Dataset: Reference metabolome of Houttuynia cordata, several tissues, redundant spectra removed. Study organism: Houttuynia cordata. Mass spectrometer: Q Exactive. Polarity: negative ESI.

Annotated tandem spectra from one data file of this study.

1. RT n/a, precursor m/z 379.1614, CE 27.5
55.019 (1), 57.035 (100, C3H5O-), 58.038 (2), 59.014 (76, C2H3O2-), 71.014 (14, C3H3O2-), 71.040 (3), 73.030 (5, C3H5O2-), 81.035 (1), 83.014 (3), 85.030 (7, C4H5O2-), 87.009 (1), 89.025 (2), 99.009 (2), 99.045 (83, C5H7O2-), 100.049 (2), 101.025 (35, C4H5O3-), 113.025 (7, C5H5O3-), 125.025 (18, C6H5O3-), 143.035 (1), 159.029 (1), 161.045 (6, C6H9O5-), 235.119 (37, C10H19O6-), 236.123 (2), 277.129 (4, C12H21O7-), 317.161 (2), 349.762 (1), 379.159 (6, precursor)
Ion C16H27O10-, likely [M-H]- of C16H28O10; structure open. Likely class: Saccharolipids. Estimated probability 0.99.
Ranked candidates for C16H28O10 [M-H]-: CCC(C)OC1OC(COC(=O)CC(C)(O)CC(=O)O)C(O)C(O)C1O (in silico), p=0.12 | CC(C)COC1OC(COC(=O)CC(C)(O)CC(=O)O)C(O)C(O)C1O (in silico), p=0.05 | not listed, p=0.83

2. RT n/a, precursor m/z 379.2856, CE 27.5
59.014 (4, C2H3O2-), 69.900 (2), 69.905 (6), 98.038 (6), 111.009 (4, C5H3O3-), 121.030 (2), 153.129 (5, C10H17O-), 169.160 (3, C11H21O-), 171.139 (3, C10H19O2-), 197.155 (48, C12H21O2-), 198.158 (4), 207.140 (2, C13H19O2-), 223.135 (3, C13H19O3-), 225.150 (2, C13H21O3-), 248.142 (2), 251.128 (1), 252.136 (3), 262.157 (2), 307.301 (16, C21H39O-), 308.304 (1), 309.280 (9, C20H37O2-), 333.280 (3, C22H37O2-), 335.296 (12, C22H39O2-), 351.291 (5, C22H39O3-), 352.293 (1), 361.275 (11, C23H37O3-), 362.278 (2), 379.285 (100, precursor)
Ion formula C23H39O4-; adduct and structure open. Estimated probability 0.99.

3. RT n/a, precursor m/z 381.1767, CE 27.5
57.035 (21, C3H5O-), 59.014 (60, C2H3O2-), 71.014 (26, C3H3O2-), 72.993 (3, C2HO3-), 73.030 (5, C3H5O2-), 75.009 (4, C2H3O3-), 83.014 (3, C4H3O2-), 85.030 (8, C4H5O2-), 87.009 (4, C3H3O3-), 89.025 (21, C3H5O3-), 93.035 (3, C6H5O-), 99.045 (16, C5H7O2-), 101.025 (21, C4H5O3-), 113.025 (9, C5H5O3-), 119.035 (6, C4H7O4-), 125.025 (8, C6H5O3-), 135.045 (4, C8H7O2-), 143.108 (8, C8H15O2-), 158.061 (6), 161.046 (5, C6H9O5-), 163.041 (3, C9H7O3-), 173.046 (3, C7H9O5-), 191.056 (7, C7H11O6-), 219.124 (36, C10H19O5-), 237.098 (11, C9H17O7-), 279.109 (3, C11H19O8-), 321.156 (5, C14H25O8-), 381.177 (100, precursor)
Ion C16H29O10-, likely [M-H]- of C16H30O10; structure open. Estimated probability 0.93.
